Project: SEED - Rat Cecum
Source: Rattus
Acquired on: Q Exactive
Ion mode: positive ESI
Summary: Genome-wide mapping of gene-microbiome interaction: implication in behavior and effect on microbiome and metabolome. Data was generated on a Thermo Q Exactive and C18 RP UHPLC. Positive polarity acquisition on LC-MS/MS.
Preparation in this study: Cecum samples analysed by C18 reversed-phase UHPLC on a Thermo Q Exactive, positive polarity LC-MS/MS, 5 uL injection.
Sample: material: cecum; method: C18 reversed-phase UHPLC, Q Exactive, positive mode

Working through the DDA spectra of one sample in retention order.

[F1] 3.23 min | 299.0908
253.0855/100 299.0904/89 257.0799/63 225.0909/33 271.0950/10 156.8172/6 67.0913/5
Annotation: Composition C17H15O5+; not identified further.
Fragment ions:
  225.0909 C15H13O2+
  253.0855 C16H13O3+
  257.0799 C15H13O4+
  299.0904 C17H15O5+ precursor

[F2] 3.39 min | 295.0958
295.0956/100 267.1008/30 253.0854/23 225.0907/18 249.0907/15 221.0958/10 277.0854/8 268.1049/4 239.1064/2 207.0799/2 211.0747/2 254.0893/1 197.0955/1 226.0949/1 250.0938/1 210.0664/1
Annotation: Composition C18H15O4+; not identified further.
Fragment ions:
  197.0955 C14H13O+
  207.0799 C15H11O+
  211.0747 C14H11O2+
  221.0958 C16H13O+
  225.0907 C15H13O2+
  239.1064 C16H15O2+
  249.0907 C17H13O2+
  253.0854 C16H13O3+
  267.1008 C17H15O3+
  277.0854 C18H13O3+
  295.0956 C18H15O4+ precursor

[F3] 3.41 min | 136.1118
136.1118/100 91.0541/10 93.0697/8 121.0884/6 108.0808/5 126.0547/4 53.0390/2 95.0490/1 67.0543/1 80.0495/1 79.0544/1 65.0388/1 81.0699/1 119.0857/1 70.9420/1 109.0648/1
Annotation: Composition C9H14N+; not identified further.
Fragment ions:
  53.0390 C4H5+
  65.0388 C5H5+
  67.0543 C5H7+
  79.0544 C6H7+
  80.0495 C5H6N+
  81.0699 C6H9+
  91.0541 C7H7+
  93.0697 C7H9+
  108.0808 C7H10N+
  119.0857 C9H11+
  121.0884 C8H11N+•
  136.1118 C9H14N+ precursor

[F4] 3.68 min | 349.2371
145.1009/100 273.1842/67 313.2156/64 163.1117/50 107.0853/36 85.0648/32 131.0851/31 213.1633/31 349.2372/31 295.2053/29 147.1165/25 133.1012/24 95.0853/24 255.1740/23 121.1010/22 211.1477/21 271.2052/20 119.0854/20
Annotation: C21H33O4+; most likely C21H32O4 as [M+H]+. No structure assigned.
Ranked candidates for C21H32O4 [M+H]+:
  CC(=O)C1CCC2(O)C1(C)CCC1C34CCC(O)CC3CCC12OC4 (0.06)
  CC(=O)C1(O)CCC2C3CCC4CC(O)CCC4(C)C3C(=O)CC21C (0.05)
  Alfadolone, CC12CC(=O)C3C(CCC4CC(O)CCC43C)C1CCC2C(=O)CO (0.04)
  CC(=O)C1CCC2C3CCC4CC(O)C(O)CC4(C)C3C(=O)CC12C (0.03)
  none of these (0.82)
Fragment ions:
  85.0648 C5H9O+
  95.0853 C7H11+
  107.0853 C8H11+
  119.0854 C9H11+
  121.1010 C9H13+
  131.0851 C10H11+
  133.1012 C10H13+
  145.1009 C11H13+
  147.1165 C11H15+
  163.1117 C11H15O+
  213.1633 C16H21+
  255.1740 C18H23O+
  271.2052 C19H27O+
  273.1842 C18H25O2+
  295.2053 C21H27O+
  313.2156 C21H29O2+
  349.2372 C21H33O4+ precursor

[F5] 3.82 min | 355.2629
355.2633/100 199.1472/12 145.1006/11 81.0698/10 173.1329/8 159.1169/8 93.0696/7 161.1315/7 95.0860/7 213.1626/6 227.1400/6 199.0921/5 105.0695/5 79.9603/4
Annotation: Composition C24H35O2+; not identified further.
Ranked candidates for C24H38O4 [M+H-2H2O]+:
  Apocholic acid, CC(CCC(=O)O)C1CCC2=C3CCC4CC(O)CCC4(C)C3CC(O)C21C (0.07)
  3a,7k-chenodeoxy-cholic-acid, CC(CCC(=O)O)C1CCC2C3C(=O)CC4CC(O)CCC4(C)C3CCC12C (0.04)
  none of these (0.89)
Fragment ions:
  81.0698 C6H9+
  93.0696 C7H9+
  95.0860 C7H11+
  105.0695 C8H9+
  145.1006 C11H13+
  159.1169 C12H15+
  161.1315 C12H17+
  173.1329 C13H17+
  199.1472 C15H19+
  213.1626 C16H21+
  355.2633 C24H35O2+ precursor

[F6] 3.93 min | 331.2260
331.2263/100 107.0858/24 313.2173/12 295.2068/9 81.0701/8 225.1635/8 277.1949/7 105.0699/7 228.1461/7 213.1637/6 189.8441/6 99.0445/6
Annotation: Composition C21H31O3+; not identified further. Class: Steroids and steroid derivatives.
Ranked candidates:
  C#CC1(O)C(O)CC2C3CCC4CC(=O)CCC4(C)C3CCC21C as [M+H]+ (0.20)
  16,17-Epoxypregnenolone, CC(=O)C12OC1CC1C3CC=C4CC(O)CCC4(C)C3CCC12C as [M+H]+ (0.17)
  CC(=O)C1(O)CCC2C3CCC4CC(O)CCC4(C)C3C(=O)CC21C as [M+H-H2O]+ (0.09)
  CC12CCCC=C1CCC1C2C(O)CC2(C)C1CCC2(O)C(=O)CO as [M+H-H2O]+ (0.09)
  Alfadolone, CC12CC(=O)C3C(CCC4CC(O)CCC43C)C1CCC2C(=O)CO as [M+H-H2O]+ (0.09)
  none of these (0.36)
Fragment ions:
  81.0701 C6H9+
  99.0445 C5H7O2+
  105.0699 C8H9+
  107.0858 C8H11+
  213.1637 C16H21+
  225.1635 C17H21+
  277.1949 C21H25+
  331.2263 C21H31O3+ precursor

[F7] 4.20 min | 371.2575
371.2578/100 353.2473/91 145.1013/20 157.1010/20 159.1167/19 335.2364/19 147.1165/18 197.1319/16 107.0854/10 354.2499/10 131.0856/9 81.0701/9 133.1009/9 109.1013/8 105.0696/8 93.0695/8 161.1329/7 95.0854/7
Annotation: Composition C24H35O3+; not identified further.
Fragment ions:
  81.0701 C6H9+
  93.0695 C7H9+
  95.0854 C7H11+
  105.0696 C8H9+
  107.0854 C8H11+
  109.1013 C8H13+
  131.0856 C10H11+
  133.1009 C10H13+
  145.1013 C11H13+
  147.1165 C11H15+
  157.1010 C12H13+
  159.1167 C12H15+
  161.1329 C12H17+
  197.1319 C15H17+
  335.2364 C24H31O+
  353.2473 C24H33O2+
  371.2578 C24H35O3+ precursor

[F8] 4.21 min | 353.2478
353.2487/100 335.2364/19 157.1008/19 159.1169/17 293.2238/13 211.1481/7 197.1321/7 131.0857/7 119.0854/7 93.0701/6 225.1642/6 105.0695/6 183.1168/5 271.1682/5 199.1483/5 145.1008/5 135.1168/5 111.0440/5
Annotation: Composition C24H33O2+; not identified further.
Fragment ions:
  93.0701 C7H9+
  105.0695 C8H9+
  111.0440 C6H7O2+
  119.0854 C9H11+
  131.0857 C10H11+
  135.1168 C10H15+
  145.1008 C11H13+
  157.1008 C12H13+
  159.1169 C12H15+
  183.1168 C14H15+
  197.1321 C15H17+
  199.1483 C15H19+
  211.1481 C16H19+
  225.1642 C17H21+
  271.1682 C18H23O2+
  335.2364 C24H31O+
  353.2487 C24H33O2+ precursor

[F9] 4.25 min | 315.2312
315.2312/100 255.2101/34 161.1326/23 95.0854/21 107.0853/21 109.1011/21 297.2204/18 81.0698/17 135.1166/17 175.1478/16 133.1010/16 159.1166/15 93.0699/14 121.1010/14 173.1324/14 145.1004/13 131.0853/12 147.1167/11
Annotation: Composition C21H31O2+; not identified further.
Fragment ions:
  81.0698 C6H9+
  93.0699 C7H9+
  95.0854 C7H11+
  107.0853 C8H11+
  109.1011 C8H13+
  121.1010 C9H13+
  131.0853 C10H11+
  133.1010 C10H13+
  135.1166 C10H15+
  145.1004 C11H13+
  147.1167 C11H15+
  159.1166 C12H15+
  161.1326 C12H17+
  173.1324 C13H17+
  175.1478 C13H19+
  255.2101 C19H27+
  297.2204 C21H29O+
  315.2312 C21H31O2+ precursor

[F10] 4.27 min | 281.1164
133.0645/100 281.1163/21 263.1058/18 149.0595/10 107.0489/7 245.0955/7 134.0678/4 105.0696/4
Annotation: Composition C18H17O3+; not identified further. Class: Furanoid lignans.
Fragment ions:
  107.0489 C7H7O+
  133.0645 C9H9O+
  149.0595 C9H9O2+
  245.0955 C18H13O+
  263.1058 C18H15O2+
  281.1163 C18H17O3+ precursor

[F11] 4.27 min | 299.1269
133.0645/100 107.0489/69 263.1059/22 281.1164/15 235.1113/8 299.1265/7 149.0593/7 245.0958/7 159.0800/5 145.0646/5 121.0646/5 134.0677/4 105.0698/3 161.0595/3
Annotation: Putatively Enterolactone (C18H18O4, [M+H]+): Oc1cccc(CC2C(=O)OCC2Cc2cccc(O)c2)c1 No standard was run, so an isomer is possible.
Fragment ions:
  105.0698 C8H9+
  107.0489 C7H7O+ (*Cc1cccc(O)c1)
  121.0646 C8H9O+
  133.0645 C9H9O+
  145.0646 C10H9O+
  149.0593 C9H9O2+
  159.0800 C11H11O+
  161.0595 C10H9O2+
  235.1113 C17H15O+
  245.0958 C18H13O+
  263.1059 C18H15O2+
  281.1164 C18H17O3+
  299.1265 C18H19O4+ precursor

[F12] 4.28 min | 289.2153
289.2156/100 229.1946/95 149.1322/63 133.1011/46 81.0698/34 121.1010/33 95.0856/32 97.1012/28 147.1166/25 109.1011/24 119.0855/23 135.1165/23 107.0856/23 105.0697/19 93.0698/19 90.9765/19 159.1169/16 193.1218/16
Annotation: Composition C19H29O2+; not identified further.
Fragment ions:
  81.0698 C6H9+
  93.0698 C7H9+
  95.0856 C7H11+
  97.1012 C7H13+
  105.0697 C8H9+
  107.0856 C8H11+
  109.1011 C8H13+
  119.0855 C9H11+
  121.1010 C9H13+
  133.1011 C10H13+
  135.1165 C10H15+
  147.1166 C11H15+
  149.1322 C11H17+
  159.1169 C12H15+
  193.1218 C12H17O2+
  229.1946 C17H25+
  289.2156 C19H29O2+ precursor

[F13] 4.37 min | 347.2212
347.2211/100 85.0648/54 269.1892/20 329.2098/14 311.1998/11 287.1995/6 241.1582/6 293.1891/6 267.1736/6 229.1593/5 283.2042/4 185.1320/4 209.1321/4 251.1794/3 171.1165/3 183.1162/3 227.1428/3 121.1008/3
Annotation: Composition C21H31O4+; not identified further.
Fragment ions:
  85.0648 C5H9O+
  121.1008 C9H13+
  171.1165 C13H15+
  183.1162 C14H15+
  185.1320 C14H17+
  227.1428 C16H19O+
  229.1593 C16H21O+
  241.1582 C17H21O+
  251.1794 C19H23+
  267.1736 C19H23O+
  269.1892 C19H25O+
  287.1995 C19H27O2+
  293.1891 C21H25O+
  311.1998 C21H27O2+
  329.2098 C21H29O3+
  347.2211 C21H31O4+ precursor

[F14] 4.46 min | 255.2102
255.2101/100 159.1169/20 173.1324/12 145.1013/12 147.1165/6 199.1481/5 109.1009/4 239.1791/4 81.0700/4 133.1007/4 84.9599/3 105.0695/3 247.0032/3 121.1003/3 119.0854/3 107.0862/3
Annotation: Composition C19H27+; not identified further.
Fragment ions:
  81.0700 C6H9+
  105.0695 C8H9+
  107.0862 C8H11+
  109.1009 C8H13+
  119.0854 C9H11+
  121.1003 C9H13+
  133.1007 C10H13+
  145.1013 C11H13+
  147.1165 C11H15+
  159.1169 C12H15+
  173.1324 C13H17+
  199.1481 C15H19+
  239.1791 C18H23+
  255.2101 C19H27+ precursor

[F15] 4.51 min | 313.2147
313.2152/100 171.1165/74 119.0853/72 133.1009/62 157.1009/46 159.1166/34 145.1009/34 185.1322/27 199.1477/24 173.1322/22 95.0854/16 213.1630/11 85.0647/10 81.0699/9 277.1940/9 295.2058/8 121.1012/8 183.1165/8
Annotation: Tentative composition C21H29O2+.
Fragment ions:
  81.0699 C6H9+
  85.0647 C5H9O+
  95.0854 C7H11+
  119.0853 C9H11+
  121.1012 C9H13+
  133.1009 C10H13+
  145.1009 C11H13+
  157.1009 C12H13+
  159.1166 C12H15+
  171.1165 C13H15+
  173.1322 C13H17+
  183.1165 C14H15+
  185.1322 C14H17+
  199.1477 C15H19+
  213.1630 C16H21+
  277.1940 C21H25+
  295.2058 C21H27O+
  313.2152 C21H29O2+ precursor

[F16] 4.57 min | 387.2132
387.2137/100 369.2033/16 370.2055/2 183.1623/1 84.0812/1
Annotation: Composition C21H32NaO5+; not identified further.
Ranked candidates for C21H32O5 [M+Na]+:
  CCC=CCC(O)C=CC1C(O)CC2OC(=CCCCCC(=O)O)CC21 (0.12)
  brassicicene F, COCC1(O)CCC2C1=CC1C(=C(C(C)C)C(=O)C1(C)O)CC(O)C2C (0.04)
  none of these (0.84)
Fragment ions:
  369.2033 C21H30NaO4+
  387.2137 C21H32NaO5+ precursor

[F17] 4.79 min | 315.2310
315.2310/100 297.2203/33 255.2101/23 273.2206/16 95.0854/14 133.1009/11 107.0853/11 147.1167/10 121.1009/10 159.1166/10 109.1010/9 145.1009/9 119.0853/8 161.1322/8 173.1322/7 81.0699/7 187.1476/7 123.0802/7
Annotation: Composition C21H31O2+; not identified further. Class: Steroids and steroid derivatives.
Fragment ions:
  81.0699 C6H9+
  95.0854 C7H11+
  107.0853 C8H11+
  109.1010 C8H13+
  119.0853 C9H11+
  121.1009 C9H13+
  123.0802 C8H11O+
  133.1009 C10H13+
  145.1009 C11H13+
  147.1167 C11H15+
  159.1166 C12H15+
  161.1322 C12H17+
  173.1322 C13H17+
  187.1476 C14H19+
  255.2101 C19H27+
  273.2206 C19H29O+
  297.2203 C21H29O+
  315.2310 C21H31O2+ precursor

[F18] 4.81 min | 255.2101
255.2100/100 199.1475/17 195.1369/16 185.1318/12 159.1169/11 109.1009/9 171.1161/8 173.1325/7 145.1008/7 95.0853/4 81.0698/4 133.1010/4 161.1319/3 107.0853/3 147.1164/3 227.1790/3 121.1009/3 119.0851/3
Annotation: Composition C19H27+; not identified further.
Fragment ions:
  81.0698 C6H9+
  95.0853 C7H11+
  107.0853 C8H11+
  109.1009 C8H13+
  119.0851 C9H11+
  121.1009 C9H13+
  133.1010 C10H13+
  145.1008 C11H13+
  147.1164 C11H15+
  159.1169 C12H15+
  161.1319 C12H17+
  171.1161 C13H15+
  173.1325 C13H17+
  185.1318 C14H17+
  199.1475 C15H19+
  227.1790 C17H23+
  255.2100 C19H27+ precursor

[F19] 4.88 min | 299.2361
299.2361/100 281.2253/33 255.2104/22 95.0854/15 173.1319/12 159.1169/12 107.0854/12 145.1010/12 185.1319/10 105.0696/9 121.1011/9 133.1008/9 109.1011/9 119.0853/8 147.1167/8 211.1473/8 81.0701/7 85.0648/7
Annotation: Composition C21H31O+; not identified further. Class: Steroids and steroid derivatives.
Ranked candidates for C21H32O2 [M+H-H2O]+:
  5beta-pregnan-3,20-dione, CC(=O)C1CCC2C3CCC4CC(=O)CCC4(C)C3CCC12C (0.29)
  C=C1CCC2C3CCC4CC(C)(O)CCC4(C=O)C3CCC12C (0.04)
  none of these (0.67)
Fragment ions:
  81.0701 C6H9+
  85.0648 C5H9O+
  95.0854 C7H11+
  105.0696 C8H9+
  107.0854 C8H11+
  109.1011 C8H13+
  119.0853 C9H11+
  121.1011 C9H13+
  133.1008 C10H13+
  145.1010 C11H13+
  147.1167 C11H15+
  159.1169 C12H15+
  173.1319 C13H17+
  185.1319 C14H17+
  211.1473 C16H19+
  255.2104 C19H27+
  281.2253 C21H29+
  299.2361 C21H31O+ precursor

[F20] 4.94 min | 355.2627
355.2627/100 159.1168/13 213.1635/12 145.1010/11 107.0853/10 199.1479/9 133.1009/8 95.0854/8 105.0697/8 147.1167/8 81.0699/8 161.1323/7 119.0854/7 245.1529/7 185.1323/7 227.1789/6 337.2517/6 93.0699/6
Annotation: Composition C24H35O2+; not identified further. Class: Steroids and steroid derivatives.
Fragment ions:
  81.0699 C6H9+
  93.0699 C7H9+
  95.0854 C7H11+
  105.0697 C8H9+
  107.0853 C8H11+
  119.0854 C9H11+
  133.1009 C10H13+
  145.1010 C11H13+
  147.1167 C11H15+
  159.1168 C12H15+
  161.1323 C12H17+
  185.1323 C14H17+
  199.1479 C15H19+
  213.1635 C16H21+
  227.1789 C17H23+
  245.1529 C16H21O2+
  337.2517 C24H33O+
  355.2627 C24H35O2+ precursor

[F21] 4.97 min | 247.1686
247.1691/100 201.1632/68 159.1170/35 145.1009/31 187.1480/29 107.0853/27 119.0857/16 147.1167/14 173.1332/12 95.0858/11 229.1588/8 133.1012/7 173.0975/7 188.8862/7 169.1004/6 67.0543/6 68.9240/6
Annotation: Composition C16H23O2+; not identified further.
Fragment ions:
  67.0543 C5H7+
  95.0858 C7H11+
  107.0853 C8H11+
  119.0857 C9H11+
  133.1012 C10H13+
  145.1009 C11H13+
  147.1167 C11H15+
  159.1170 C12H15+
  169.1004 C13H13+
  173.1332 C13H17+
  187.1480 C14H19+
  201.1632 C15H21+
  229.1588 C16H21O+
  247.1691 C16H23O2+ precursor

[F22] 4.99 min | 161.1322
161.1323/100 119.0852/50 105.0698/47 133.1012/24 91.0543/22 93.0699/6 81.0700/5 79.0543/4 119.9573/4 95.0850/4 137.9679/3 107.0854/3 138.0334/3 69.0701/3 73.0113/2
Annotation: Composition C12H17+; not identified further.
Fragment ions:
  69.0701 C5H9+
  79.0543 C6H7+
  81.0700 C6H9+
  91.0543 C7H7+
  93.0699 C7H9+
  95.0850 C7H11+
  105.0698 C8H9+
  107.0854 C8H11+
  119.0852 C9H11+
  133.1012 C10H13+
  161.1323 C12H17+ precursor

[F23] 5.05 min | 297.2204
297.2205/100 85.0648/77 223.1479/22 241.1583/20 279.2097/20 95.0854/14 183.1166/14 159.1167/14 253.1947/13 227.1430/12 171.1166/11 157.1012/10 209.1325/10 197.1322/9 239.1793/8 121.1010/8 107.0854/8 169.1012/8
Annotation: Composition C21H29O+; not identified further. Class: Steroids and steroid derivatives.
Fragment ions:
  85.0648 C5H9O+
  95.0854 C7H11+
  107.0854 C8H11+
  121.1010 C9H13+
  157.1012 C12H13+
  159.1167 C12H15+
  169.1012 C13H13+
  171.1166 C13H15+
  183.1166 C14H15+
  197.1322 C15H17+
  209.1325 C16H17+
  223.1479 C17H19+
  227.1430 C16H19O+
  239.1793 C18H23+
  241.1583 C17H21O+
  253.1947 C19H25+
  279.2097 C21H27+
  297.2205 C21H29O+ precursor

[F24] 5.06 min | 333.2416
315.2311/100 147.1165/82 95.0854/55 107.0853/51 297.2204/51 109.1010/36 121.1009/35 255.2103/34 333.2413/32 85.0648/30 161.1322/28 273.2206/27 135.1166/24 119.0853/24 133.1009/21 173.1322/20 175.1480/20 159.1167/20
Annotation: C21H33O3+; most likely C21H32O3 as [M+H]+. No structure assigned.
Ranked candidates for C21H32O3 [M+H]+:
  Alfaxalone, CC(=O)C1CCC2C3CCC4CC(O)CCC4(C)C3C(=O)CC12C (0.24)
  CC(=O)C1CCC2C3CCC4CCC(O)CC4(C)C3C(=O)CC12C (0.06)
  CC(=O)C1CCC2C3CCC4CCCC(O)C4(C)C3C(=O)CC12C (0.05)
  CC(=O)C1CCC2C3CCC4CC(O)C(=O)CC4(C)C3CCC12C (0.05)
  CC(=O)C1CCC2(C)C(CCC3C4CCC(=O)OC4(C)CCC32)C1 (in silico) (0.03)
  none of these (0.57)
Fragment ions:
  85.0648 C5H9O+
  95.0854 C7H11+
  107.0853 C8H11+
  109.1010 C8H13+
  119.0853 C9H11+
  121.1009 C9H13+
  133.1009 C10H13+
  135.1166 C10H15+
  147.1165 C11H15+
  159.1167 C12H15+
  161.1322 C12H17+
  173.1322 C13H17+
  175.1480 C13H19+
  255.2103 C19H27+
  273.2206 C19H29O+
  297.2204 C21H29O+
  315.2311 C21H31O2+
  333.2413 C21H33O3+ precursor

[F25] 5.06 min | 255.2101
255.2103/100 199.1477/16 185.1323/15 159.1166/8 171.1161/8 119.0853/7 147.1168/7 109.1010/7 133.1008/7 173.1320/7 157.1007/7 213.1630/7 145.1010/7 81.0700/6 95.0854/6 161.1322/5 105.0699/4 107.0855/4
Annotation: Composition C19H27+; not identified further. May be an in-source fragment.
Fragment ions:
  81.0700 C6H9+
  95.0854 C7H11+
  105.0699 C8H9+
  107.0855 C8H11+
  109.1010 C8H13+
  119.0853 C9H11+
  133.1008 C10H13+
  145.1010 C11H13+
  147.1168 C11H15+
  157.1007 C12H13+
  159.1166 C12H15+
  161.1322 C12H17+
  171.1161 C13H15+
  173.1320 C13H17+
  185.1323 C14H17+
  199.1477 C15H19+
  213.1630 C16H21+
  255.2103 C19H27+ precursor

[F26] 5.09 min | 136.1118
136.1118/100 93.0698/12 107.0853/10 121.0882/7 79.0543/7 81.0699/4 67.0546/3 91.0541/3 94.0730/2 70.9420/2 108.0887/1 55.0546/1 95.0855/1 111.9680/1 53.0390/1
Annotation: Composition C9H14N+; not identified further.
Fragment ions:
  53.0390 C4H5+
  55.0546 C4H7+
  67.0546 C5H7+
  79.0543 C6H7+
  81.0699 C6H9+
  91.0541 C7H7+
  93.0698 C7H9+
  95.0855 C7H11+
  107.0853 C8H11+
  121.0882 C8H11N+•
  136.1118 C9H14N+ precursor

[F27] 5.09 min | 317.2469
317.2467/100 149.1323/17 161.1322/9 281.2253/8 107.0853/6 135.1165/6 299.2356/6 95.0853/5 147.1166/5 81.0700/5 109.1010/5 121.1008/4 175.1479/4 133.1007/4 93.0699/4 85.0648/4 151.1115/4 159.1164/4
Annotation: C21H33O2+; most likely C21H32O2 as [M+H]+. No structure assigned.
Ranked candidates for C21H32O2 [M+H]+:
  CC(=O)C1=CCC2C3CCC4CC(O)CCC4(C)C3CCC12C (0.30)
  CC(=O)C1CC(=O)C2C3CCC4CCCCC4(C)C3CCC12C (0.04)
  none of these (0.66)
Fragment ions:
  81.0700 C6H9+
  85.0648 C5H9O+
  93.0699 C7H9+
  95.0853 C7H11+
  107.0853 C8H11+
  109.1010 C8H13+
  121.1008 C9H13+
  133.1007 C10H13+
  135.1165 C10H15+
  147.1166 C11H15+
  149.1323 C11H17+
  151.1115 C10H15O+
  159.1164 C12H15+
  161.1322 C12H17+
  175.1479 C13H19+
  281.2253 C21H29+
  299.2356 C21H31O+
  317.2467 C21H33O2+ precursor

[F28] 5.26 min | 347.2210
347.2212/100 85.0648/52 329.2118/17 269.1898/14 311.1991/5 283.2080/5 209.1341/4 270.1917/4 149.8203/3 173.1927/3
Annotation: C21H31O4+; most likely C21H30O4 as [M+H]+. No structure assigned. Class: Steroids and steroid derivatives.
Ranked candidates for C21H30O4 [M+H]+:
  CC(=O)C1CCC2C3=CC(=O)C4CC(O)CCC4(C)C3C(O)CC12C (0.11)
  CC(=O)C1CCC2C3=CC(=O)C4CC(O)C(O)CC4(C)C3CCC12C (0.06)
  CC(=O)C1CCC2C3C(=O)C=C4CC(O)CCC4(C)C3C(O)CC12C (0.05)
  CC(=O)C1CCC2C3CC(O)C4=CC(=O)CC(O)C4(C)C3CCC12C (0.04)
  none of these (0.74)
Fragment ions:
  85.0648 C5H9O+
  269.1898 C19H25O+
  311.1991 C21H27O2+
  329.2118 C21H29O3+
  347.2212 C21H31O4+ precursor

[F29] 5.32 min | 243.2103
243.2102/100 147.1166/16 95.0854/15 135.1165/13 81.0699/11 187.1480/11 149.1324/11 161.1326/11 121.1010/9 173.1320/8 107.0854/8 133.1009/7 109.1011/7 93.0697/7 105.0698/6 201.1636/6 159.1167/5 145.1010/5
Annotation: Composition C18H27+; not identified further.
Fragment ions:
  81.0699 C6H9+
  93.0697 C7H9+
  95.0854 C7H11+
  105.0698 C8H9+
  107.0854 C8H11+
  109.1011 C8H13+
  121.1010 C9H13+
  133.1009 C10H13+
  135.1165 C10H15+
  145.1010 C11H13+
  147.1166 C11H15+
  149.1324 C11H17+
  159.1167 C12H15+
  161.1326 C12H17+
  173.1320 C13H17+
  187.1480 C14H19+
  201.1636 C15H21+
  243.2102 C18H27+ precursor
